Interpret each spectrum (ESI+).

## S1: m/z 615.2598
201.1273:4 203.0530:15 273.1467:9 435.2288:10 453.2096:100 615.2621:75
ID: No confident match or formula. RT 243 s.

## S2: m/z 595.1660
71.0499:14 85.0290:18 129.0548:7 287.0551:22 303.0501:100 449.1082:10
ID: Putatively Quercetin-3,7-O-alpha-L-dirhamnopyranoside (C27H30O15, [M+H]+): CC1OC(Oc2cc(O)c3c(=O)c(OC4OC(C)C(O)C(O)C4O)c(-c4ccc(O)c(O)c4)oc3c2)C(O)C(O)C1O Isomers are not excluded. RT 243 s.
Peak assignments: 449.1082: C21H21O11+; 303.0501: C15H11O7+; 287.0551: C15H11O6+; 129.0548: C6H9O3+; 85.0290: C4H5O2+; 71.0499: C4H7O+

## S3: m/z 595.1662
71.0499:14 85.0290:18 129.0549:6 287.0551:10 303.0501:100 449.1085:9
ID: Level 2: Quercetin-3,7-O-alpha-L-dirhamnopyranoside | C27H30O15 | [M+H]+ | CC1OC(Oc2cc(O)c3c(=O)c(OC4OC(C)C(O)C(O)C4O)c(-c4ccc(O)c(O)c4)oc3c2)C(O)C(O)C1O Stereochemistry is not determined. RT 244 s.
Peak assignments: 449.1085: C21H21O11+; 303.0501: C15H11O7+; 287.0551: C15H11O6+; 129.0549: C6H9O3+; 85.0290: C4H5O2+; 71.0499: C4H7O+

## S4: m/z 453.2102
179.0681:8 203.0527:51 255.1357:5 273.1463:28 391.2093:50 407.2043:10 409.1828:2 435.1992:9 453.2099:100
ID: Ion formula C21H34NaO9+; adduct and structure open. May be an in-source fragment. Confidence 0.99. RT 244 s.
Peak assignments: 453.2099: C21H34NaO9+ precursor; 435.1992: C21H32NaO8+; 409.1828: C19H30NaO8+; 407.2043: C20H32NaO7+; 391.2093: C20H32NaO6+; 273.1463: C15H22NaO3+; 255.1357: C15H20NaO2+; 203.0527: C6H12NaO6+; 179.0681: C8H12NaO3+

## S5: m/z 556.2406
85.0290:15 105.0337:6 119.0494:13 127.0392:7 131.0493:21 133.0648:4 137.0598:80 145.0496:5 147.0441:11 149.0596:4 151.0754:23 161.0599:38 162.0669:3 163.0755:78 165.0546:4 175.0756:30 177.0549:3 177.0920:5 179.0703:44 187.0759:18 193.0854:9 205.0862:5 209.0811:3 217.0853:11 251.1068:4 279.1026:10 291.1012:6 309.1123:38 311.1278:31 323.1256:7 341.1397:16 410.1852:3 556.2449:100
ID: Level 3: C26H34O12 | [M+NH4]+ | COc1ccc(C(OC2OC(CO)C(O)C(O)C2O)C(CO)Oc2ccc(C=CCO)cc2OC)cc1O or isomer. RT 244 s.
Peak assignments: 556.2449: C26H38NO12+ precursor; 291.1012: C19H15O3+; 279.1026: C18H15O3+; 217.0853: C13H13O3+; 205.0862: C12H13O3+; 193.0854: C11H13O3+; 187.0759: C12H11O2+; 179.0703: C10H11O3+; 177.0920: C11H13O2+; 175.0756: C11H11O2+; 165.0546: C9H9O3+; 163.0755: C10H11O2+; 161.0599: C10H9O2+; 151.0754: C9H11O2+; 149.0596: C9H9O2+; 147.0441: C9H7O2+; 137.0598: C8H9O2+; 131.0493: C9H7O+; 119.0494: C8H7O+

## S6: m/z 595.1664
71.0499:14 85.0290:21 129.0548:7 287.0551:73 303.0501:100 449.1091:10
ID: Putatively Quercetin-3,7-O-alpha-L-dirhamnopyranoside (C27H30O15, [M+H]+): CC1OC(Oc2cc(O)c3c(=O)c(OC4OC(C)C(O)C(O)C4O)c(-c4ccc(O)c(O)c4)oc3c2)C(O)C(O)C1O Stereochemistry is not determined. RT 245 s.
Peak assignments: 449.1091: C21H21O11+; 303.0501: C15H11O7+; 287.0551: C15H11O6+; 129.0548: C6H9O3+; 85.0290: C4H5O2+; 71.0499: C4H7O+

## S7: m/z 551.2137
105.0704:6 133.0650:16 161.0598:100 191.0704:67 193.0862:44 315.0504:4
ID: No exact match. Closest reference: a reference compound, COc1ccc(C(OC2OC(CO)C(O)C(O)C2O)C(CO)Oc2ccc(C=CCO)cc2OC)cc1O ([M+H-H2O]+ 521.2017), shifted by +30.0106 (+CH2O). Ion formula C27H35O12+. Treat the relationship as a lead only. RT 246 s.
Peak assignments: 193.0862: C11H13O3+; 191.0704: C11H11O3+; 161.0598: C10H9O2+; 133.0650: C9H9O+; 105.0704: C8H9+

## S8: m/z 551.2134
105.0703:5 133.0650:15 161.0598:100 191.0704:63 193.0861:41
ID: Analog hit: a known compound | COc1ccc(C(OC2OC(CO)C(O)C(O)C2O)C(CO)Oc2ccc(C=CCO)cc2OC)cc1O | [M+H-H2O]+ | delta +30.0106 | +CH2O. Ion formula C27H35O12+. The link is tentative. RT 247 s.
Peak assignments: 193.0861: C11H13O3+; 191.0704: C11H11O3+; 161.0598: C10H9O2+; 133.0650: C9H9O+; 105.0703: C8H9+

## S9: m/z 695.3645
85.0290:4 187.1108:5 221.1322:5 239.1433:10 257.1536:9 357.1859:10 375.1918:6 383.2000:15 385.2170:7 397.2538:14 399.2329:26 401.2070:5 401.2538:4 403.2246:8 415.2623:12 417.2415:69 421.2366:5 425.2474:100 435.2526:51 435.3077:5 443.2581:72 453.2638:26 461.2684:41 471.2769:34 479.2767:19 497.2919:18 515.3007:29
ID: Unassigned. RT 247 s.

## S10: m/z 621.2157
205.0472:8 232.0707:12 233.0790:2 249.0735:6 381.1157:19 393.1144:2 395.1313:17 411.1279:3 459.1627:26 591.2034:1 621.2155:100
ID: C28H38NaO14+; most likely C28H38O14 as [M+Na]+. No structure assigned. Class: Lignan glycosides. Confidence 0.99. RT 247 s.
Possible structures for C28H38O14 [M+Na]+ (probability): COc1cc(C=CCO)cc(OC)c1OC(CO)C(O)c1cc(OC)c(OC2OC(CO)C(O)C(O)C2O)c(OC)c1 0.44; COc1cc(C(O)C(COC2OC(CO)C(O)C(O)C2O)Oc2c(OC)cc(CC=CO)cc2OC)cc(OC)c1O 0.04; COc1cc(OC(CO)C(O)c2cc(OC)c(OC3OC(CO)C(O)C(O)C3O)c(OC)c2)c(OC)cc1C=CCO 0.04; other 0.48
Peak assignments: 621.2155: C28H38NaO14+ precursor; 591.2034: C27H36NaO13+; 459.1627: C22H28NaO9+; 395.1313: C17H24NaO9+; 393.1144: C17H22NaO9+; 381.1157: C16H22NaO9+; 249.0735: C11H14NaO5+; 233.0790: C11H14NaO4+; 232.0707: C11H13NaO4+•; 205.0472: C9H10NaO4+

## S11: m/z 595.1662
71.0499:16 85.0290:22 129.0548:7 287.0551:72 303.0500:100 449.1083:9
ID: [M+H]+, C27H30O15, c1c(-c2oc3cc(OC4OC(C)C(O)C(O)C4O)cc(O)c3c(=O)c2OC2OC(C)C(O)C(O)C2O)ccc(O)c1O, Quercetin-3,7-O-alpha-L-dirhamnopyranoside [level 2] Stereochemistry is not determined. RT 248 s.
Peak assignments: 449.1083: C21H21O11+; 303.0500: C15H11O7+; 287.0551: C15H11O6+; 129.0548: C6H9O3+; 85.0290: C4H5O2+; 71.0499: C4H7O+

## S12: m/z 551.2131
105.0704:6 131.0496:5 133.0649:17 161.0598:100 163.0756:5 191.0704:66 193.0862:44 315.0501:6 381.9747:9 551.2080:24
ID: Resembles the [M+H-H2O]+ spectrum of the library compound (COc1ccc(C(OC2OC(CO)C(O)C(O)C2O)C(CO)Oc2ccc(C=CCO)cc2OC)cc1O, m/z 521.2017); the precursor differs by +CH2O. That gives C27H35O12+. The formula is firmer than the structure. RT 248 s.
Peak assignments: 551.2080: C27H35O12+ precursor; 193.0862: C11H13O3+; 191.0704: C11H11O3+; 163.0756: C10H11O2+; 161.0598: C10H9O2+; 133.0649: C9H9O+; 131.0496: C9H7O+; 105.0704: C8H9+

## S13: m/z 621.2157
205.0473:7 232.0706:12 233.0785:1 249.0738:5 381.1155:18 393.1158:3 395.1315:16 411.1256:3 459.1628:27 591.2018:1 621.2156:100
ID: C28H38NaO14+; most likely C28H38O14 as [M+Na]+. No structure assigned. Confidence 0.99. RT 248 s.
Possible structures for C28H38O14 [M+Na]+ (probability): COc1cc(C=CCO)cc(OC)c1OC(CO)C(O)c1cc(OC)c(OC2OC(CO)C(O)C(O)C2O)c(OC)c1 0.44; COc1cc(C(O)C(COC2OC(CO)C(O)C(O)C2O)Oc2c(OC)cc(CC=CO)cc2OC)cc(OC)c1O 0.04; COc1cc(OC(CO)C(O)c2cc(OC)c(OC3OC(CO)C(O)C(O)C3O)c(OC)c2)c(OC)cc1C=CCO 0.04; other 0.48
Peak assignments: 621.2156: C28H38NaO14+ precursor; 459.1628: C22H28NaO9+; 411.1256: C17H24NaO10+; 395.1315: C17H24NaO9+; 393.1158: C17H22NaO9+; 381.1155: C16H22NaO9+; 249.0738: C11H14NaO5+; 233.0785: C11H14NaO4+; 232.0706: C11H13NaO4+•; 205.0473: C9H10NaO4+

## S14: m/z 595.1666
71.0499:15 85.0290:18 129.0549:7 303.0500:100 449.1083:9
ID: [M+H]+, C27H30O15, CC1OC(Oc2cc(O)c3c(=O)c(OC4OC(C)C(O)C(O)C4O)c(-c4ccc(O)c(O)c4)oc3c2)C(O)C(O)C1O, Quercetin-3,7-O-alpha-L-dirhamnopyranoside [level 2] No standard was run, so an isomer is possible. RT 249 s.
Peak assignments: 449.1083: C21H21O11+; 303.0500: C15H11O7+; 129.0549: C6H9O3+; 85.0290: C4H5O2+; 71.0499: C4H7O+

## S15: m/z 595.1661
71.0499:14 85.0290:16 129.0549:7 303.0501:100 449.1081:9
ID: [M+H]+ of Quercetin-3,7-O-alpha-L-dirhamnopyranoside (C27H30O15); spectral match. c1c(-c2oc3cc(OC4OC(C)C(O)C(O)C4O)cc(O)c3c(=O)c2OC2OC(C)C(O)C(O)C2O)ccc(O)c1O No standard was run, so an isomer is possible. RT 250 s.
Peak assignments: 449.1081: C21H21O11+; 303.0501: C15H11O7+; 129.0549: C6H9O3+; 85.0290: C4H5O2+; 71.0499: C4H7O+

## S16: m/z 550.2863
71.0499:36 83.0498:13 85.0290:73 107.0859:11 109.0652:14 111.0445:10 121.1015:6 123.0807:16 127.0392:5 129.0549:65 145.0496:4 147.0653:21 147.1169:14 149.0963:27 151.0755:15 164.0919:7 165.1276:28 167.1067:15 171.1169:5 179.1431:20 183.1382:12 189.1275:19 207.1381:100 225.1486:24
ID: C25H44NO12+; most likely C25H40O12 as [M+NH4]+. No structure assigned. Confidence 0.92. RT 251 s.
Peak assignments: 225.1486: C13H21O3+; 207.1381: C13H19O2+; 189.1275: C13H17O+; 183.1382: C11H19O2+; 179.1431: C12H19O+; 171.1169: C13H15+; 167.1067: C10H15O2+; 165.1276: C11H17O+; 164.0919: C6H14NO4+; 151.0755: C9H11O2+; 149.0963: C10H13O+; 147.1169: C11H15+; 147.0653: C6H11O4+; 145.0496: C6H9O4+; 129.0549: C6H9O3+; 127.0392: C6H7O3+; 123.0807: C8H11O+; 121.1015: C9H13+; 111.0445: C6H7O2+; 109.0652: C7H9O+; 107.0859: C8H11+; 85.0290: C4H5O2+; 83.0498: C5H7O+; 71.0499: C4H7O+

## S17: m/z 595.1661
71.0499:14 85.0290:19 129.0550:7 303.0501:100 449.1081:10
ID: Neutral formula C27H30O15 ([M+H]+); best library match Quercetin-3,7-O-alpha-L-dirhamnopyranoside, SMILES CC1OC(Oc2c(-c3ccc(O)c(O)c3)oc3cc(OC4OC(C)C(O)C(O)C4O)cc(O)c3c2=O)C(O)C(O)C1O. Stereochemistry is not determined. RT 251 s.
Peak assignments: 449.1081: C21H21O11+; 303.0501: C15H11O7+; 129.0550: C6H9O3+; 85.0290: C4H5O2+; 71.0499: C4H7O+

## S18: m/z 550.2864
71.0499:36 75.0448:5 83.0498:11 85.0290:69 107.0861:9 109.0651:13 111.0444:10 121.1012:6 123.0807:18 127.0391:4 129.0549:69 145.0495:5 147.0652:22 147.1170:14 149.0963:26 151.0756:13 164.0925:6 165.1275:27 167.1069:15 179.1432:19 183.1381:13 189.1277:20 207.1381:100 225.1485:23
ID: C25H44NO12+; most likely C25H40O12 as [M+NH4]+. No structure assigned. Confidence 0.92. RT 252 s.
Peak assignments: 225.1485: C13H21O3+; 207.1381: C13H19O2+; 189.1277: C13H17O+; 183.1381: C11H19O2+; 179.1432: C12H19O+; 167.1069: C10H15O2+; 165.1275: C11H17O+; 164.0925: C6H14NO4+; 151.0756: C9H11O2+; 149.0963: C10H13O+; 147.1170: C11H15+; 147.0652: C6H11O4+; 145.0495: C6H9O4+; 129.0549: C6H9O3+; 127.0391: C6H7O3+; 123.0807: C8H11O+; 121.1012: C9H13+; 111.0444: C6H7O2+; 109.0651: C7H9O+; 107.0861: C8H11+; 85.0290: C4H5O2+; 83.0498: C5H7O+; 75.0448: C3H7O2+; 71.0499: C4H7O+

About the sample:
Organism: Arnoglossum plantagineum
Instrument: Orbitrap Fusion
This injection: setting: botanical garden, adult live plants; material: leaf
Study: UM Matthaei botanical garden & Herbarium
Tags: Plant peptides
MassIVE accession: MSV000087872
